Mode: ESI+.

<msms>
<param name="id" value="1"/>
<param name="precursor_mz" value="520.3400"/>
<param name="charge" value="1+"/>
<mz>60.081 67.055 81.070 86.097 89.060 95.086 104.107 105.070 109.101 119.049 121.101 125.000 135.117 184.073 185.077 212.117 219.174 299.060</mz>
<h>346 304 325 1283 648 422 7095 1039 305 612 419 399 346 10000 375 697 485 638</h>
<assignment>"" "" "" "C5H12N+" "" "C7H11+" "C5H14NO+" "C8H9+" "" "C8H7O+" "C9H13+" "" "" "C5H15NO4P+" "" "" "C15H23O+" ""</assignment>
</msms>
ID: lysophosphatidylcholine; LPC 18:2; C26H50NO7P; [M+H]+. Double-bond position and branching are not determined. Eluted at 2837 s.

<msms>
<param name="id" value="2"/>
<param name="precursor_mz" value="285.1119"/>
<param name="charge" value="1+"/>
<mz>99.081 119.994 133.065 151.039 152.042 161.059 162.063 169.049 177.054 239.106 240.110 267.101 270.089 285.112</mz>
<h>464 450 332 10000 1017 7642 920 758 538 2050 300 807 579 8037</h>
<assignment>"C6H11O+" "" "" "C8H7O3+" "" "C10H9O2+" "" "C8H9O4+" "C10H9O3+" "C16H15O2+ loss of CH2O2" "" "C17H15O3+ loss of H2O" "" "C17H17O4+ precursor"</assignment>
</msms>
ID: Likely formula C17H16O4 ([M+H]+, ion C17H17O4+). Eluted at 2837 s.

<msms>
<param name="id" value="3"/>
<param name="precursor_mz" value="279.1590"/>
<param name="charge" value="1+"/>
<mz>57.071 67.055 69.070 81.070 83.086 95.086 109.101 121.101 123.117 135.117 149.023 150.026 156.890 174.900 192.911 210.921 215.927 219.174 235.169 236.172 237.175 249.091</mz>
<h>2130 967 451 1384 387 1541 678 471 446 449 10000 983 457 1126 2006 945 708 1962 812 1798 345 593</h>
<assignment>"C4H9+" "C5H7+" "C5H9+" "C6H9+" "" "C7H11+" "C8H13+" "C9H13+" "C9H15+" "C10H15+" "C8H5O3+" "" "" "" "" "" "" "" "C15H23O2+ loss of CO2" "" "" ""</assignment>
</msms>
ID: Likely formula C16H22O4 ([M+H]+, ion C16H23O4+). Class: Benzene and substituted derivatives. Eluted at 2839 s.
Candidates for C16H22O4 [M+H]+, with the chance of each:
  Dibutyl phthalate, CCCCOC(=O)c1ccccc1C(=O)OCCCC (18%)
  Diisobutyl phthalate, CC(C)COC(=O)c1ccccc1C(=O)OCC(C)C (6%)
  MEHP, CCCCC(CC)COC(=O)c1ccccc1C(=O)O (3%)
  other (73%)

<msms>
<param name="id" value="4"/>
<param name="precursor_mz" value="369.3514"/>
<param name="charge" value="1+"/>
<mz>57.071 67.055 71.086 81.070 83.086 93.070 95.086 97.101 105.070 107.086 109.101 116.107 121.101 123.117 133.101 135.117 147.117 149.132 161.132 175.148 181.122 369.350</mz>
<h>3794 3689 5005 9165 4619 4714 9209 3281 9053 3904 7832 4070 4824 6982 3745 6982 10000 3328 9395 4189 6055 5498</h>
<assignment>"C4H9+" "C5H7+" "C5H11+" "C6H9+" "C6H11+" "C7H9+" "C7H11+" "C7H13+" "C8H9+" "C8H11+" "C8H13+" "" "C9H13+" "C9H15+" "C10H13+" "C10H15+" "C11H15+" "C11H17+" "C12H17+" "C13H19+" "" "C27H45+ precursor"</assignment>
</msms>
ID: Composition C27H45+; not identified further. Class: Steroids and steroid derivatives. Eluted at 2836 s.
Candidates, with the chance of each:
  Cholestan-3-One, CC(C)CCCC(C)C1CCC2C3CCC4CC(=O)CCC4(C)C3CCC12C as [M+H-H2O]+ (18%)
  5-beta-cholestan-3-beta,6-beta-diol, CC(C)CCCC(C)C1CCC2C3CC(O)C4CC(O)CCC4(C)C3CCC12C as [M+H-2H2O]+ (7%)
  5beta-cholestane-3alpha,7alpha-diol, CC(C)CCCC(C)C1CCC2C3C(O)CC4CC(O)CCC4(C)C3CCC12C as [M+H-2H2O]+ (6%)
  5alpha-Hydroxycholesterol, CC(C)CCCC(C)C1CCC2C3CCC4(O)CC(O)CCC4(C)C3CCC12C as [M+H-2H2O]+ (6%)
  CC(C)CCCC(C)C1CCC2C3CCC4CC(O)CC(O)C4(C)C3CCC12C as [M+H-2H2O]+ (5%)
  other (58%)

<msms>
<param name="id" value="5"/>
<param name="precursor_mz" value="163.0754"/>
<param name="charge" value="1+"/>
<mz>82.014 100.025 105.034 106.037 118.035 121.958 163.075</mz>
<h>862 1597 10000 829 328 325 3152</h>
<assignment>"" "" "C7H5O+ loss of C3H6O" "" "" "" "C10H11O2+ precursor"</assignment>
</msms>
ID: Composition C10H11O2+; not identified further. Eluted at 2826 s.
Candidates, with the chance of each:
  Benzoylacetone, CC(=O)CC(=O)c1ccccc1 as [M+H]+ (30%)
  Allyl benzoate, C=CCOC(=O)c1ccccc1 as [M+H]+ (7%)
  3-hydroxypropyl benzoate, O=C(OCCCO)c1ccccc1 as [M+H-H2O]+ (5%)
  2-hydroxypropyl benzoate, CC(O)COC(=O)c1ccccc1 as [M+H-H2O]+ (4%)
  other (54%)

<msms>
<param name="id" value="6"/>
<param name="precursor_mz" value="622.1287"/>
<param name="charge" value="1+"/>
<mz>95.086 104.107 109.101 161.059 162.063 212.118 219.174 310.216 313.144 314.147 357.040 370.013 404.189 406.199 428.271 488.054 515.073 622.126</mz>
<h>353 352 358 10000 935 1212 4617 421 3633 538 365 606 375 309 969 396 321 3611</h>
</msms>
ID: Unassigned. Eluted at 2823 s.

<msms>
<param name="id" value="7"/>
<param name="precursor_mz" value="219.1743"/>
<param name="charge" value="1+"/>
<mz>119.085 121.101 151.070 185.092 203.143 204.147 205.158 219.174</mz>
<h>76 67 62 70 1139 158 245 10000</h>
<assignment>"C9H11+" "C9H13+ loss of C6H10O" "" "" "C14H19O+ loss of CH4" "" "C14H21O+ loss of CH2" "C15H23O+ precursor"</assignment>
</msms>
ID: Composition C15H23O+; not identified further. Eluted at 2846 s.

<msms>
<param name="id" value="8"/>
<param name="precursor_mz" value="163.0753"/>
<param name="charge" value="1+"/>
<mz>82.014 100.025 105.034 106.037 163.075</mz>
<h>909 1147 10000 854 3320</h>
<assignment>"" "" "C7H5O+ loss of C3H6O" "" "C10H11O2+ precursor"</assignment>
</msms>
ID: Composition C10H11O2+; not identified further. Eluted at 2837 s.
Candidates, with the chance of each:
  Benzoylacetone, CC(=O)CC(=O)c1ccccc1 as [M+H]+ (30%)
  Allyl benzoate, C=CCOC(=O)c1ccccc1 as [M+H]+ (7%)
  3-hydroxypropyl benzoate, O=C(OCCCO)c1ccccc1 as [M+H-H2O]+ (5%)
  2-hydroxypropyl benzoate, CC(O)COC(=O)c1ccccc1 as [M+H-H2O]+ (4%)
  other (54%)

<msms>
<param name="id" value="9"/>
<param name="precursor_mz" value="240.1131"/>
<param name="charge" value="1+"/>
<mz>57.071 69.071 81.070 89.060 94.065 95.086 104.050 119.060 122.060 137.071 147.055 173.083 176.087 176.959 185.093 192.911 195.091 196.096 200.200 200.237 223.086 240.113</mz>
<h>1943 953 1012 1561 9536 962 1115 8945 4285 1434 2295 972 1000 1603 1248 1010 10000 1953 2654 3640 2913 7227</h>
<assignment>"C4H9+" "C5H9+" "C6H9+" "" "C6H8N+" "" "C7H6N+" "C7H7N2+" "C7H8NO+" "C7H9N2O+" "C8H7N2O+ loss of C6H7N" "" "" "" "" "" "C13H11N2+ loss of CH3NO" "" "" "" "C14H11N2O+ loss of NH3" "C14H14N3O+ precursor"</assignment>
</msms>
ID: Likely formula C14H13N3O ([M+H]+, ion C14H14N3O+). Eluted at 2844 s.

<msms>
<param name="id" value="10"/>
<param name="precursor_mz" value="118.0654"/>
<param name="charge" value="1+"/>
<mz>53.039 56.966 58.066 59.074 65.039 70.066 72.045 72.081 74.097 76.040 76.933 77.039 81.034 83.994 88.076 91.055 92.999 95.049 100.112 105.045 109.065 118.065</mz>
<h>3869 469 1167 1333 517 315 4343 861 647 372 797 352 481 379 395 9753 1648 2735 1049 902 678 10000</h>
<assignment>"C4H5+ loss of C4H3N" "" "" "" "C5H5+ loss of C3H3N" "" "" "" "" "" "" "" "" "" "" "C7H7+ loss of HCN" "" "" "" "" "" "C8H8N+ precursor"</assignment>
</msms>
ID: Composition C8H8N+; not identified further. Eluted at 2829 s.

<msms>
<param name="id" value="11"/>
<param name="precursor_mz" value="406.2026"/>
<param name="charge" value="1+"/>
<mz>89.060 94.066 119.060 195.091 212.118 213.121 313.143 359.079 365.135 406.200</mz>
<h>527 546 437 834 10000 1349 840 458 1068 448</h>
<assignment>"" "C6H8N+" "C7H7N2+" "C13H11N2+" "C13H14N3+" "" "" "" "" "C26H24N5+ precursor"</assignment>
</msms>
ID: Composition C26H24N5+; not identified further. Class: Benzene and substituted derivatives. Eluted at 2833 s.

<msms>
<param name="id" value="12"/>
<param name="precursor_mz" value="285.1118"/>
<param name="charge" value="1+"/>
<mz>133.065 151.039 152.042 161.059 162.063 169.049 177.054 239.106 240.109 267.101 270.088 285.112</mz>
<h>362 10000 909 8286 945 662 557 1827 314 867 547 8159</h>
<assignment>"" "C8H7O3+" "" "C10H9O2+" "" "C8H9O4+" "C10H9O3+" "C16H15O2+ loss of CH2O2" "" "C17H15O3+ loss of H2O" "" "C17H17O4+ precursor"</assignment>
</msms>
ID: Likely formula C17H16O4 ([M+H]+, ion C17H17O4+). Eluted at 2826 s.

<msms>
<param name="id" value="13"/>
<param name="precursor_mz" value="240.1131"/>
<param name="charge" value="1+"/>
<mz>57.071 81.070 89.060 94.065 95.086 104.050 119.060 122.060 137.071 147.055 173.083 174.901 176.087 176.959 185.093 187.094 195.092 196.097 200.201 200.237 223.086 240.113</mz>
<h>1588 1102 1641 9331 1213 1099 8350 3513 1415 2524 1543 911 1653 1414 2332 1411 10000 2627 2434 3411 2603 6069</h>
<assignment>"C4H9+" "C6H9+" "" "C6H8N+" "" "C7H6N+" "C7H7N2+" "C7H8NO+" "C7H9N2O+" "C8H7N2O+ loss of C6H7N" "C11H11NO+•" "" "" "" "" "" "C13H11N2+ loss of CH3NO" "" "" "" "C14H11N2O+ loss of NH3" "C14H14N3O+ precursor"</assignment>
</msms>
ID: Likely formula C14H13N3O ([M+H]+, ion C14H14N3O+). Eluted at 2833 s.

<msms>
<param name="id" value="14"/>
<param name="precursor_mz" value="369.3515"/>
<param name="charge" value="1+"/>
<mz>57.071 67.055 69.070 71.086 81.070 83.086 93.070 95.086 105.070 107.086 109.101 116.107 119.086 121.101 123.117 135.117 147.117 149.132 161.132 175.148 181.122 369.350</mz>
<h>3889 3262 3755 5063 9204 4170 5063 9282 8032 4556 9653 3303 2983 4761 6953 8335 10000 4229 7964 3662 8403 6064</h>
<assignment>"C4H9+" "C5H7+" "C5H9+" "C5H11+" "C6H9+" "C6H11+" "C7H9+" "C7H11+" "C8H9+" "C8H11+" "C8H13+" "" "C9H11+" "C9H13+" "C9H15+" "C10H15+" "C11H15+" "C11H17+" "C12H17+" "C13H19+" "" "C27H45+ precursor"</assignment>
</msms>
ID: Composition C27H45+; not identified further. Class: Steroids and steroid derivatives. Eluted at 2847 s.
Candidates, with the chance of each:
  Cholestan-3-One, CC(C)CCCC(C)C1CCC2C3CCC4CC(=O)CCC4(C)C3CCC12C as [M+H-H2O]+ (18%)
  5-beta-cholestan-3-beta,6-beta-diol, CC(C)CCCC(C)C1CCC2C3CC(O)C4CC(O)CCC4(C)C3CCC12C as [M+H-2H2O]+ (7%)
  5beta-cholestane-3alpha,7alpha-diol, CC(C)CCCC(C)C1CCC2C3C(O)CC4CC(O)CCC4(C)C3CCC12C as [M+H-2H2O]+ (6%)
  5alpha-Hydroxycholesterol, CC(C)CCCC(C)C1CCC2C3CCC4(O)CC(O)CCC4(C)C3CCC12C as [M+H-2H2O]+ (6%)
  CC(C)CCCC(C)C1CCC2C3CCC4CC(O)CC(O)C4(C)C3CCC12C as [M+H-2H2O]+ (5%)
  other (58%)

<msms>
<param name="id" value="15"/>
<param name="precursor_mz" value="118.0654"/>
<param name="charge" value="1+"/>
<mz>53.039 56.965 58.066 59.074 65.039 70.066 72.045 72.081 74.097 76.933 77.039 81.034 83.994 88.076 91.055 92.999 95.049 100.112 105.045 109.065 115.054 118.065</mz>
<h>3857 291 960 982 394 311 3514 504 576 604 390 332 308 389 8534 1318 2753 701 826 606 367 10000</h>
<assignment>"C4H5+ loss of C4H3N" "" "" "" "C5H5+ loss of C3H3N" "" "" "" "" "" "C6H5+ loss of C2H3N" "" "" "" "C7H7+ loss of HCN" "" "" "" "" "" "" "C8H8N+ precursor"</assignment>
</msms>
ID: Composition C8H8N+; not identified further. Eluted at 2851 s.

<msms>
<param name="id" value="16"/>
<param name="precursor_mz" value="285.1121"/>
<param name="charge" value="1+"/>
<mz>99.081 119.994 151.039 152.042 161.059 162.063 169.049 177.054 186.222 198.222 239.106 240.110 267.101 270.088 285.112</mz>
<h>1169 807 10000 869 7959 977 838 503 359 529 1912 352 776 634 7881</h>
<assignment>"C6H11O+" "" "C8H7O3+" "" "C10H9O2+" "" "C8H9O4+" "C10H9O3+" "" "" "C16H15O2+ loss of CH2O2" "" "C17H15O3+ loss of H2O" "" "C17H17O4+ precursor"</assignment>
</msms>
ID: Likely formula C17H16O4 ([M+H]+, ion C17H17O4+). Eluted at 2848 s.

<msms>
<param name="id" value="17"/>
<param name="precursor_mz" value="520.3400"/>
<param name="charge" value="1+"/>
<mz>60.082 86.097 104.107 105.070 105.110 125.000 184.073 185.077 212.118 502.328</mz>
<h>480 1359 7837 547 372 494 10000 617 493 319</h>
<assignment>"C3H10N+" "C5H12N+" "C5H14NO+" "C8H9+" "" "C2H6O4P+" "C5H15NO4P+" "" "" ""</assignment>
</msms>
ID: LPC 18:2, C26H50NO7P, [M+H]+; lysophosphatidylcholine by its class-specific fragments. Double-bond position and branching are not determined. Eluted at 2826 s.

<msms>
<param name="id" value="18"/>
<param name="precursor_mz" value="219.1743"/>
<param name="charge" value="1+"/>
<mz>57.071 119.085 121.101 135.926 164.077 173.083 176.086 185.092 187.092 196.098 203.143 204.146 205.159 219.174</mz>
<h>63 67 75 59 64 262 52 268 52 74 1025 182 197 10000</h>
<assignment>"C4H9+" "C9H11+" "C9H13+ loss of C6H10O" "" "" "" "" "" "" "" "C14H19O+ loss of CH4" "" "C14H21O+ loss of CH2" "C15H23O+ precursor"</assignment>
</msms>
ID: Composition C15H23O+; not identified further. Eluted at 2826 s.
Candidates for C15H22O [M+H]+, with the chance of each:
  C=C(C)C1(CCC=C=O)CCC(C)=CC1C (14%)
  [(2R,3R,4R)-3-methoxy-4,5-dimethylhex-5-en-2-yl]benzene, C=C(C)C(C)C(OC)C(C)c1ccccc1 (9%)
  Turmerone, CC(C)=CC(=O)CC(C)C1=CCC(C)=CC1 (8%)
  Curlone, C=C1C=CC(C(C)CC(=O)C=C(C)C)CC1 (4%)
  other (65%)

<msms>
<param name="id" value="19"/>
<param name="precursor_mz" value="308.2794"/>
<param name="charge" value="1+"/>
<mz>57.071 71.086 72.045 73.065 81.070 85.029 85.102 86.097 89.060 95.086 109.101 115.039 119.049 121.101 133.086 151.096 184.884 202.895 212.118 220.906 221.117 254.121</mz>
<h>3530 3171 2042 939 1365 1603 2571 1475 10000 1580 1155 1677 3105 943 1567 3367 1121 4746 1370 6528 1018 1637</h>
<assignment>"C4H9+" "C5H11+" "" "C4H9O+" "C6H9+" "C4H5O2+" "C6H13+" "" "" "C7H11+" "C8H13+" "" "" "C9H13+" "" "C6H15O4+" "" "" "" "" "" ""</assignment>
</msms>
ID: Composition C16H38NO4+; not identified further. Class: Organooxygen compounds. Eluted at 2845 s.

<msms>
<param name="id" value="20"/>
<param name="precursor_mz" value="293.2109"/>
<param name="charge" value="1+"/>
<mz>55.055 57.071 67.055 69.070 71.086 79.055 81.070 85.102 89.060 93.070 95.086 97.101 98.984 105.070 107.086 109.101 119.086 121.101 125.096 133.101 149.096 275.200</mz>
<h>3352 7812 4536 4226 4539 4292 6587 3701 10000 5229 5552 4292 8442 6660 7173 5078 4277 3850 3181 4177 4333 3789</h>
<assignment>"C4H7+" "C4H9+" "C5H7+" "C5H9+" "C5H11+" "C6H7+" "C6H9+" "C6H13+" "" "C7H9+" "C7H11+" "C7H13+" "" "C8H9+" "C8H11+" "C8H13+" "C9H11+" "C9H13+" "C8H13O+" "C10H13+" "C10H13O+" "C18H27O2+ loss of H2O"</assignment>
</msms>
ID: Likely formula C18H28O3 ([M+H]+, ion C18H29O3+). Eluted at 2840 s.

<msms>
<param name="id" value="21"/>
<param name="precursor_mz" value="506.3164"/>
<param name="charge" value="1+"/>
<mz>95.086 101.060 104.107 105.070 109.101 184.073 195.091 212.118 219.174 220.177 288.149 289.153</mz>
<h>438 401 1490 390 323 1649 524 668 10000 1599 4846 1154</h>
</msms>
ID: Unassigned. Eluted at 2845 s.

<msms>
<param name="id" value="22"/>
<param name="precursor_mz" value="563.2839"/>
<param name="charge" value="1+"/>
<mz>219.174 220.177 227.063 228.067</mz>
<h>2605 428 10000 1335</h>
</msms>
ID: No annotation. Eluted at 2848 s.

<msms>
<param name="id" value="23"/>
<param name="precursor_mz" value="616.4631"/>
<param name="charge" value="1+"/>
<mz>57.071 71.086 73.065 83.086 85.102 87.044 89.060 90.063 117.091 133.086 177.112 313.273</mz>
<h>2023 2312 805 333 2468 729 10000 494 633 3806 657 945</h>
<assignment>"C4H9+" "C5H11+" "C4H9O+" "" "C6H13+" "C4H7O2+" "C4H9O2+" "" "C6H13O2+" "C6H13O3+" "C8H17O4+" "C19H37O3+"</assignment>
</msms>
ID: Likely formula C30H62O11 ([M+NH4]+, ion C30H66NO11+). Class: Organooxygen compounds. Eluted at 2855 s.
Candidates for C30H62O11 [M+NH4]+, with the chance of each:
  CCCCCCCCCCOCCOCCOCCOCCOCCOCCOCCOCCOCCOCCO (46%)
  other (54%)

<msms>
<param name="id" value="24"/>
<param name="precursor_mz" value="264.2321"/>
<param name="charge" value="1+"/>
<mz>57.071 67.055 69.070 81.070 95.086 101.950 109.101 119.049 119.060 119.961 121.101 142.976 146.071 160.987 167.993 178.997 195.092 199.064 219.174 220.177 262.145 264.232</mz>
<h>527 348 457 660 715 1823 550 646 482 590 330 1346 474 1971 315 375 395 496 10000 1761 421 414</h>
<assignment>"C4H9+" "" "C5H9+" "C6H9+" "C7H11+" "" "C8H13+" "C8H7O+" "" "" "" "" "" "" "" "" "" "" "C15H23O+ loss of C2H7N" "" "" "C17H30NO+ precursor"</assignment>
</msms>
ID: Composition C17H30NO+; not identified further. Class: Benzene and substituted derivatives. Eluted at 2833 s.

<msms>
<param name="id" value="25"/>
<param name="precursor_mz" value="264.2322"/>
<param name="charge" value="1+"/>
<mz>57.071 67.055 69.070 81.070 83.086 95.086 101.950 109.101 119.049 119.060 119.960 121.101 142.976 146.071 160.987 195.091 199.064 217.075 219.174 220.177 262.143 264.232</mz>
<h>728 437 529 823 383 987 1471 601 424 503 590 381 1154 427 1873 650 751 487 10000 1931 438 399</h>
<assignment>"C4H9+" "C5H7+" "C5H9+" "C6H9+" "" "C7H11+" "" "C8H13+" "C8H7O+" "" "" "" "" "" "" "" "" "" "C15H23O+ loss of C2H7N" "" "" "C17H30NO+ precursor"</assignment>
</msms>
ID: Composition C17H30NO+; not identified further. Class: Benzene and substituted derivatives. Eluted at 2845 s.

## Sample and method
Source: Nelumbo nucifera
Acquired on: Q Exactive
Study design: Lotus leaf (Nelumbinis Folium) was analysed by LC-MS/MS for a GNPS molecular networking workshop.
Sample: material: leaf; method: Q Exactive
Data set: Workshop molecular network
Tags: Lotus leaf (Nelumbinis Folium), GNPS
